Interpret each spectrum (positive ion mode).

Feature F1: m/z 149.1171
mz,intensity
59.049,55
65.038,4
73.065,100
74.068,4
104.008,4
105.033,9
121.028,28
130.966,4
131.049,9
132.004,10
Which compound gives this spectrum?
Ion C7H17O3+, likely [M+H]+ of C7H16O3; structure open. Class: Organooxygen compounds. RT 6.5 min.
Annotated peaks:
  59.049: C3H7O+ (loss of C4H10O2)
  73.065: C4H9O+ (loss of C3H8O2)

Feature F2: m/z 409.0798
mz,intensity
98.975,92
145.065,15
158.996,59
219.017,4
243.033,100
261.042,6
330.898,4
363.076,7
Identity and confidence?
Not annotated. RT 6.6 min.

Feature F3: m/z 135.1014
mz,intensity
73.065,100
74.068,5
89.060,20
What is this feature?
Ion formula C6H15O3+; adduct and structure open. Class: Organooxygen compounds. RT 6.6 min.
Annotated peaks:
  73.065: C4H9O+ (loss of C2H6O2)
  89.060: C4H9O2+ (loss of C2H6O)

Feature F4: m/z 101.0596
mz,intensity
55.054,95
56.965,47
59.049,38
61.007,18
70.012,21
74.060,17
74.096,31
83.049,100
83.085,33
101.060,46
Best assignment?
Ion C5H9O2+, likely [M+H]+ of C5H8O2; structure open. RT 6.6 min.
Annotated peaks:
  55.054: C4H7+ (loss of CH2O2)
  59.049: C3H7O+ (loss of C2H2O)
  83.049: C5H7O+ (loss of H2O)
  101.060: C5H9O2+ (precursor)
Candidates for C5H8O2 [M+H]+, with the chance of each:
  Acetylacetone, CC(=O)CC(C)=O, p=0.13
  4-Oxopentanal, CC(=O)CCC=O, p=0.11
  Glutaraldehyde, O=CCCCC=O, p=0.07
  5-valerolactone, O=C1CCCCO1, p=0.06
  none of these, p=0.63

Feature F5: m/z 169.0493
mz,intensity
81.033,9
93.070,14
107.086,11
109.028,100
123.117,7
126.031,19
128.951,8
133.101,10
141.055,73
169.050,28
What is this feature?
Ion C8H9O4+, likely [M+H]+ of C8H8O4; structure open. RT 6.6 min.
Annotated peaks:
  81.033: C5H5O+ (loss of C3H4O3)
  109.028: C6H5O2+ (loss of C2H4O2)
  126.031: C6H6O3+•
  141.055: C7H9O3+ (loss of CO)
  169.050: C8H9O4+ (precursor)
Candidates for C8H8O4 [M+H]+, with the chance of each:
  2,6-Dimethoxyquinone, COC1=CC(=O)C=C(OC)C1=O, p=0.16
  2,5-Dimethoxy-1,4-benzoquinone, COC1=CC(=O)C(OC)=CC1=O, p=0.10
  4,5-dimethoxycyclohexa-3,5-diene-1,2-dione, COC1=CC(=O)C(=O)C=C1OC, p=0.04
  3,5-dimethoxycyclohexa-3,5-diene-1,2-dione, COC1=CC(=O)C(=O)C(OC)=C1, p=0.04
  none of these, p=0.66

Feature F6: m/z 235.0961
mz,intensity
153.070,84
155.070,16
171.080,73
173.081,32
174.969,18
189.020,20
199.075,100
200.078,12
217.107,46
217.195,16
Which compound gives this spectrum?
Ion C13H15O4+, likely [M+H]+ of C13H14O4; structure open. RT 6.6 min.
Annotated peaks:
  153.070: C12H9+ (loss of CH6O4)
  155.070: C8H11O3+ (loss of C5H4O)
  171.080: C12H11O+ (loss of CH2O2 + H2O)
  199.075: C13H11O2+ (loss of 2 H2O)

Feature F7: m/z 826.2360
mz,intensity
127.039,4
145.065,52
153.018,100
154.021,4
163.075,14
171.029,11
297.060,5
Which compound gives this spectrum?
No confident match or formula. RT 6.6 min.

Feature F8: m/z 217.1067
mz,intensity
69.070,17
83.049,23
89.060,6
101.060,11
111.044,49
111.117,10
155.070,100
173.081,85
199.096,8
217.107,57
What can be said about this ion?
Ion formula C10H17O5+; adduct and structure open. RT 6.7 min.
Annotated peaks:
  69.070: C5H9+
  83.049: C5H7O+
  89.060: C4H9O2+
  101.060: C5H9O2+
  111.044: C6H7O2+
  111.117: C8H15+
  155.070: C8H11O3+ (loss of C2H6O2)
  173.081: C8H13O4+ (loss of C2H4O)
  199.096: C10H15O4+ (loss of H2O)
  217.107: C10H17O5+ (precursor)

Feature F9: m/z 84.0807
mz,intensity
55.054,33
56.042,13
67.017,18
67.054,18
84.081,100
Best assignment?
Ion formula C5H10N+; adduct and structure open. RT 6.7 min.
Annotated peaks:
  55.054: C4H7+ (loss of CH3N)
  67.054: C5H7+ (loss of NH3)
  84.081: C5H10N+ (precursor)

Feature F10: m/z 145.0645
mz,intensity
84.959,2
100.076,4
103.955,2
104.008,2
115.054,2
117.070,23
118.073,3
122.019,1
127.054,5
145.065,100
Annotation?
Ion C10H9O+, likely [M+H]+ of C10H8O; structure open. RT 6.7 min.
Annotated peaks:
  115.054: C9H7+ (loss of CH2O)
  117.070: C9H9+ (loss of CO)
  127.054: C10H7+ (loss of H2O)
  145.065: C10H9O+ (precursor)
Candidates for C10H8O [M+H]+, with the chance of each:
  2-Naphthalenol, Oc1ccc2ccccc2c1, p=0.10
  1-Naphthol, Oc1cccc2ccccc12, p=0.07
  none of these, p=0.83

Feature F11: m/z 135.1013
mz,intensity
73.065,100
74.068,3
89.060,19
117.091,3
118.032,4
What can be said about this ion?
Ion formula C6H15O3+; adduct and structure open. Class: Organooxygen compounds. RT 6.7 min.
Annotated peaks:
  73.065: C4H9O+ (loss of C2H6O2)
  89.060: C4H9O2+ (loss of C2H6O)

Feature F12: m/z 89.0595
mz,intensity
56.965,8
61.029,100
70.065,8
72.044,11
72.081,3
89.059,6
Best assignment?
Ion formula C4H9O2+; adduct and structure open. Possibly formed in the source. RT 6.8 min.
Annotated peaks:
  61.029: C2H5O2+ (loss of C2H4)
  89.059: C4H9O2+ (precursor)

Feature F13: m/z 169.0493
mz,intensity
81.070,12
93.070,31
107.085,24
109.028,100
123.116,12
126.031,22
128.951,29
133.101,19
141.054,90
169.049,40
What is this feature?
Ion C8H9O4+, likely [M+H]+ of C8H8O4; structure open. RT 6.8 min.
Annotated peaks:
  81.070: C6H9+ (loss of C2O4)
  109.028: C6H5O2+ (loss of C2H4O2)
  126.031: C6H6O3+•
  141.054: C7H9O3+ (loss of CO)
  169.049: C8H9O4+ (precursor)
Candidates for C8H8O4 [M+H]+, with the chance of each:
  2,6-Dimethoxyquinone, COC1=CC(=O)C=C(OC)C1=O, p=0.16
  2,5-Dimethoxy-1,4-benzoquinone, COC1=CC(=O)C(OC)=CC1=O, p=0.10
  4,5-dimethoxycyclohexa-3,5-diene-1,2-dione, COC1=CC(=O)C(=O)C=C1OC, p=0.04
  3,5-dimethoxycyclohexa-3,5-diene-1,2-dione, COC1=CC(=O)C(=O)C(OC)=C1, p=0.04
  none of these, p=0.66

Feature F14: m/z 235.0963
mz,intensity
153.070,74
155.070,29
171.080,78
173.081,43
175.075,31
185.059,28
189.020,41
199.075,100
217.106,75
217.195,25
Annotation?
Ion C13H15O4+, likely [M+H]+ of C13H14O4; structure open. RT 6.8 min.
Annotated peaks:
  153.070: C12H9+ (loss of CH6O4)
  155.070: C8H11O3+ (loss of C5H4O)
  171.080: C12H11O+ (loss of CH2O2 + H2O)
  175.075: C11H11O2+ (loss of C2H4O2)
  185.059: C12H9O2+ (loss of CH6O2)
  199.075: C13H11O2+ (loss of 2 H2O)

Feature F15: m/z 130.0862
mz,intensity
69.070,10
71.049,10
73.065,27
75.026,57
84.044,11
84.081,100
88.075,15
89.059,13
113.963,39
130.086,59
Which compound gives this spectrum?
Ion C6H12NO2+, likely [M+H]+ of C6H11NO2; structure open. RT 6.8 min.
Annotated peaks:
  69.070: C5H9+ (loss of CH3NO2)
  71.049: C4H7O+ (loss of C2H5NO)
  73.065: C4H9O+ (loss of C2H3NO)
  84.044: C4H6NO+ (loss of C2H6O)
  84.081: C5H10N+ (loss of CH2O2)
  88.075: C4H10NO+ (loss of C2H2O)
  89.059: C4H9O2+ (loss of C2H3N)
  130.086: C6H12NO2+ (precursor)

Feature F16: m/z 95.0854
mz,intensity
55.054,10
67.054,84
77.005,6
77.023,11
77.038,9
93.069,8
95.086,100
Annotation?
Ion formula C7H11+; adduct and structure open. RT 6.8 min.
Annotated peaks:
  55.054: C4H7+ (loss of C3H4)
  67.054: C5H7+ (loss of C2H4)
  95.086: C7H11+ (precursor)

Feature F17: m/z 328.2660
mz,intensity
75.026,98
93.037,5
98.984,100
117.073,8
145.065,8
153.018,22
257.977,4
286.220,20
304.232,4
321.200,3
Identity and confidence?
Not annotated. RT 6.8 min.

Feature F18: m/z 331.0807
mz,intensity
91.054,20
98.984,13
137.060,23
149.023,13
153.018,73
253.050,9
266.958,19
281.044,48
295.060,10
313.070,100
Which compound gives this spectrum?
Ion formula C17H15O7+; adduct and structure open. RT 6.8 min.
Annotated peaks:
  91.054: C7H7+
  137.060: C8H9O2+
  149.023: C8H5O3+
  153.018: C7H5O4+
  253.050: C15H9O4+ (loss of C2H6O3)
  281.044: C16H9O5+ (loss of CH6O2)
  295.060: C17H11O5+ (loss of 2 H2O)
  313.070: C17H13O6+ (loss of H2O)

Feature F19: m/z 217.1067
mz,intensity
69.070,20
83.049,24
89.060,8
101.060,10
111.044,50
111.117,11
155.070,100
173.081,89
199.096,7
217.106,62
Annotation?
Ion formula C10H17O5+; adduct and structure open. RT 6.8 min.
Annotated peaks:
  69.070: C5H9+
  83.049: C5H7O+
  89.060: C4H9O2+
  101.060: C5H9O2+
  111.044: C6H7O2+
  111.117: C8H15+
  155.070: C8H11O3+ (loss of C2H6O2)
  173.081: C8H13O4+ (loss of C2H4O)
  199.096: C10H15O4+ (loss of H2O)
  217.106: C10H17O5+ (precursor)

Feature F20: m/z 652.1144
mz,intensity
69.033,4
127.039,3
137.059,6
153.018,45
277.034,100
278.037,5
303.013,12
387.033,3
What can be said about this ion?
Ion C27H26NO18+, likely [M+NH4]+ of C27H22O18; structure open. Class: Tannins. RT 6.9 min.
Annotated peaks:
  69.033: C4H5O+
  137.059: C8H9O2+
  153.018: C7H5O4+
  277.034: C13H9O7+

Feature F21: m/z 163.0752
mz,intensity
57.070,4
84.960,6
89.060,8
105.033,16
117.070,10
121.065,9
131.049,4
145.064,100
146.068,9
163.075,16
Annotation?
Ion formula C10H11O2+; adduct and structure open. RT 6.9 min.
Annotated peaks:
  105.033: C7H5O+ (loss of C3H6O)
  117.070: C9H9+ (loss of CH2O2)
  121.065: C8H9O+ (loss of C2H2O)
  145.064: C10H9O+ (loss of H2O)
  163.075: C10H11O2+ (precursor)

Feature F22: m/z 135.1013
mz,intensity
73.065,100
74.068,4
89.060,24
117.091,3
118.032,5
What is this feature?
Ion formula C6H15O3+; adduct and structure open. Class: Organooxygen compounds. RT 6.9 min.
Annotated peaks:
  73.065: C4H9O+ (loss of C2H6O2)
  89.060: C4H9O2+ (loss of C2H6O)

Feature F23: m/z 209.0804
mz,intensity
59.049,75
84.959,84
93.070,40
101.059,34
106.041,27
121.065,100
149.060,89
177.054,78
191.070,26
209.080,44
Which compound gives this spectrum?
Ion formula C11H13O4+; adduct and structure open. RT 7.0 min.
Annotated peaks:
  59.049: C3H7O+
  93.070: C7H9+
  101.059: C5H9O2+
  106.041: C7H6O+•
  121.065: C8H9O+ (loss of C3H4O3)
  149.060: C9H9O2+ (loss of C2H4O2)
  177.054: C10H9O3+ (loss of CH4O)
  191.070: C11H11O3+ (loss of H2O)
  209.080: C11H13O4+ (precursor)
Candidates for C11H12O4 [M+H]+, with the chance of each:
  Sinapaldehyde, COc1cc(C=CC=O)cc(OC)c1O, p=0.19
  Methyl ferulate, COC(=O)C=Cc1ccc(O)c(OC)c1, p=0.06
  none of these, p=0.75

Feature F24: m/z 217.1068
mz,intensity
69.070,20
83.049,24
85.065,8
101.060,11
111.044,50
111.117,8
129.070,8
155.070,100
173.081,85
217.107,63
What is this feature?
Ion formula C10H17O5+; adduct and structure open. RT 7.0 min.
Annotated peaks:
  69.070: C5H9+
  83.049: C5H7O+
  85.065: C5H9O+
  101.060: C5H9O2+
  111.044: C6H7O2+
  111.117: C8H15+
  155.070: C8H11O3+ (loss of C2H6O2)
  173.081: C8H13O4+ (loss of C2H4O)
  217.107: C10H17O5+ (precursor)

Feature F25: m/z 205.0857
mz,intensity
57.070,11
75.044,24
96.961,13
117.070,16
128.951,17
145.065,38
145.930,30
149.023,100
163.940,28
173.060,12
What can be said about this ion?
Ion formula C12H13O3+; adduct and structure open. RT 7.0 min.
Annotated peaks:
  57.070: C4H9+
  75.044: C3H7O2+
  117.070: C9H9+ (loss of C3H4O3)
  145.065: C10H9O+ (loss of C2H4O2)
  149.023: C8H5O3+ (loss of C4H8)
  173.060: C11H9O2+ (loss of CH4O)
Candidates, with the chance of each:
  Monobutyl phthalate, CCCCOC(=O)c1ccccc1C(=O)O as [M+H-H2O]+, p=0.09
  Diethyl phthalate, CCOC(=O)c1ccccc1C(=O)OCC as [M+H-H2O]+, p=0.04
  methyl 2-(3-oxo-1,2-dihydroinden-2-yl)acetate, COC(=O)CC1Cc2ccccc2C1=O as [M+H]+, p=0.03
  none of these, p=0.84

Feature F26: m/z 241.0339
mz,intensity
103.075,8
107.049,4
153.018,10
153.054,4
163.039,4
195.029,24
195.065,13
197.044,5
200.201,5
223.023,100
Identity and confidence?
Ion C10H9O7+, likely [M+H]+ of C10H8O7; structure open. RT 7.0 min.
Annotated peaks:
  153.018: C7H5O4+ (loss of C3H4O3)
  195.029: C9H7O5+ (loss of CH2O2)
  197.044: C9H9O5+ (loss of CO2)
  223.023: C10H7O6+ (loss of H2O)

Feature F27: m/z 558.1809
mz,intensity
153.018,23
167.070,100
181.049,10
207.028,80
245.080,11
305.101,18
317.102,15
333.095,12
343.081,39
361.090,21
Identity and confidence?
Ion C24H32NO14+, likely [M+NH4]+ of C24H28O14; structure open. RT 7.0 min.
Annotated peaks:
  153.018: C7H5O4+
  167.070: C9H11O3+
  181.049: C9H9O4+
  207.028: C10H7O5+
  245.080: C14H13O4+
  305.101: C16H17O6+
  317.102: C17H17O6+

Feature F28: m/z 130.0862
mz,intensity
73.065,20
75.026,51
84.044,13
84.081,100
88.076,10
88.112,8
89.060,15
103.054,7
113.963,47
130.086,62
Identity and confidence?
Ion C6H12NO2+, likely [M+H]+ of C6H11NO2; structure open. RT 7.0 min.
Annotated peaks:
  73.065: C4H9O+ (loss of C2H3NO)
  84.044: C4H6NO+ (loss of C2H6O)
  84.081: C5H10N+ (loss of CH2O2)
  88.076: C4H10NO+ (loss of C2H2O)
  89.060: C4H9O2+ (loss of C2H3N)
  130.086: C6H12NO2+ (precursor)

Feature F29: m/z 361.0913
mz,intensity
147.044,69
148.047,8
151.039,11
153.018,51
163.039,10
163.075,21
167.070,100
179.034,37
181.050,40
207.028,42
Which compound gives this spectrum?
Ion formula C18H17O8+; adduct and structure open. RT 7.1 min.
Annotated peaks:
  147.044: C9H7O2+
  151.039: C8H7O3+
  153.018: C7H5O4+
  163.039: C9H7O3+
  163.075: C10H11O2+
  167.070: C9H11O3+
  179.034: C9H7O4+
  181.050: C9H9O4+
  207.028: C10H7O5+

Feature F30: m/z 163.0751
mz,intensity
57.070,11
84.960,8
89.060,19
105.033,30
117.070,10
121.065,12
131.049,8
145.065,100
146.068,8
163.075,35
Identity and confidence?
Ion formula C10H11O2+; adduct and structure open. Possibly formed in the source. RT 7.1 min.
Annotated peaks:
  105.033: C7H5O+ (loss of C3H6O)
  117.070: C9H9+ (loss of CH2O2)
  121.065: C8H9O+ (loss of C2H2O)
  131.049: C9H7O+ (loss of CH4O)
  145.065: C10H9O+ (loss of H2O)
  163.075: C10H11O2+ (precursor)

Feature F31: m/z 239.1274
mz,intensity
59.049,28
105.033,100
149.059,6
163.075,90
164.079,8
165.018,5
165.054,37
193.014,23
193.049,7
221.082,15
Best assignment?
Ion C13H19O4+, likely [M+H]+ of C13H18O4; structure open. RT 7.1 min.
Annotated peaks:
  59.049: C3H7O+
  105.033: C7H5O+
  149.059: C9H9O2+ (loss of C4H10O2)
  163.075: C10H11O2+ (loss of C3H8O2)
  165.054: C9H9O3+ (loss of C4H10O)
Candidates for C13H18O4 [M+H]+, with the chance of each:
  2-[2-(2-methoxyethoxy)ethoxy]-1-phenylethanone, COCCOCCOCC(=O)c1ccccc1, p=0.14
  1-(2-hydroxypropoxy)propan-2-yl benzoate, CC(O)COCC(C)OC(=O)c1ccccc1, p=0.09
  none of these, p=0.77

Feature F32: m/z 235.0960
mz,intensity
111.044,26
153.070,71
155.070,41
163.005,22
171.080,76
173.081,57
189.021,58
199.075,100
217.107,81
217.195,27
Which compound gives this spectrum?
Ion C13H15O4+, likely [M+H]+ of C13H14O4; structure open. RT 7.1 min.
Annotated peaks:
  111.044: C6H7O2+
  153.070: C12H9+ (loss of CH6O4)
  155.070: C8H11O3+ (loss of C5H4O)
  171.080: C12H11O+ (loss of CH2O2 + H2O)
  199.075: C13H11O2+ (loss of 2 H2O)

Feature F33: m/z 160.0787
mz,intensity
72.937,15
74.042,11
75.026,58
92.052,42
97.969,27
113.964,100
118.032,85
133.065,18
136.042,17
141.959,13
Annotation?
No annotation. RT 7.1 min.

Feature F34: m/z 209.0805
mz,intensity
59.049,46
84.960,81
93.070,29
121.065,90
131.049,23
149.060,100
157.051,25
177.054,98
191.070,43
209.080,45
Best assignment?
Ion formula C11H13O4+; adduct and structure open. RT 7.2 min.
Annotated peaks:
  59.049: C3H7O+
  93.070: C7H9+
  121.065: C8H9O+ (loss of C3H4O3)
  131.049: C9H7O+ (loss of C2H6O3)
  149.060: C9H9O2+ (loss of C2H4O2)
  177.054: C10H9O3+ (loss of CH4O)
  191.070: C11H11O3+ (loss of H2O)
  209.080: C11H13O4+ (precursor)

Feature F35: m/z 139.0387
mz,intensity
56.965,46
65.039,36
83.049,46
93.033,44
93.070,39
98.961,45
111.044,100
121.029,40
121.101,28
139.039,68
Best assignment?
Ion formula C7H7O3+; adduct and structure open. RT 7.2 min.
Annotated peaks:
  65.039: C5H5+ (loss of C2H2O3)
  83.049: C5H7O+ (loss of C2O2)
  93.033: C6H5O+ (loss of CH2O2)
  111.044: C6H7O2+ (loss of CO)
  121.029: C7H5O2+ (loss of H2O)
  139.039: C7H7O3+ (precursor)

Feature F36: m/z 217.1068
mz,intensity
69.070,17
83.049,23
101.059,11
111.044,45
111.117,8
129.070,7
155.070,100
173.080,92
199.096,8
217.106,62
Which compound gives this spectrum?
Ion formula C10H17O5+; adduct and structure open. RT 7.2 min.
Annotated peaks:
  69.070: C5H9+
  83.049: C5H7O+
  101.059: C5H9O2+
  111.044: C6H7O2+
  111.117: C8H15+
  155.070: C8H11O3+ (loss of C2H6O2)
  173.080: C8H13O4+ (loss of C2H4O)
  199.096: C10H15O4+ (loss of H2O)
  217.106: C10H17O5+ (precursor)

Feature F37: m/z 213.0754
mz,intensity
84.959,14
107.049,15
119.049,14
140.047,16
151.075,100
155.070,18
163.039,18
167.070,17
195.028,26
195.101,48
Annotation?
Ion C10H13O5+, likely [M+H]+ of C10H12O5; structure open. RT 7.2 min.
Annotated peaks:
  107.049: C7H7O+
  119.049: C8H7O+ (loss of C2H6O4)
  140.047: C7H8O3+•
  151.075: C9H11O2+ (loss of CH2O3)
  155.070: C8H11O3+ (loss of C2H2O2)
  163.039: C9H7O3+ (loss of CH6O2)
  167.070: C9H11O3+ (loss of CH2O2)

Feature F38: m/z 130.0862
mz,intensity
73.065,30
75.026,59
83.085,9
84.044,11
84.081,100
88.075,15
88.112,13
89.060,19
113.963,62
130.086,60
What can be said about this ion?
Ion C6H12NO2+, likely [M+H]+ of C6H11NO2; structure open. RT 7.2 min.
Annotated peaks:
  73.065: C4H9O+ (loss of C2H3NO)
  84.044: C4H6NO+ (loss of C2H6O)
  84.081: C5H10N+ (loss of CH2O2)
  88.075: C4H10NO+ (loss of C2H2O)
  89.060: C4H9O2+ (loss of C2H3N)
  130.086: C6H12NO2+ (precursor)
Candidates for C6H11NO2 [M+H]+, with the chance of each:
  Pipecolic acid, O=C(O)C1CCCCN1, p=0.11
  cycloleucine, NC1(C(=O)O)CCCC1, p=0.04
  none of these, p=0.85

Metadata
Organisms in the study include: Aspergillaceae sp., Meruliaceae sp.
Instrument: Q Exactive Plus
This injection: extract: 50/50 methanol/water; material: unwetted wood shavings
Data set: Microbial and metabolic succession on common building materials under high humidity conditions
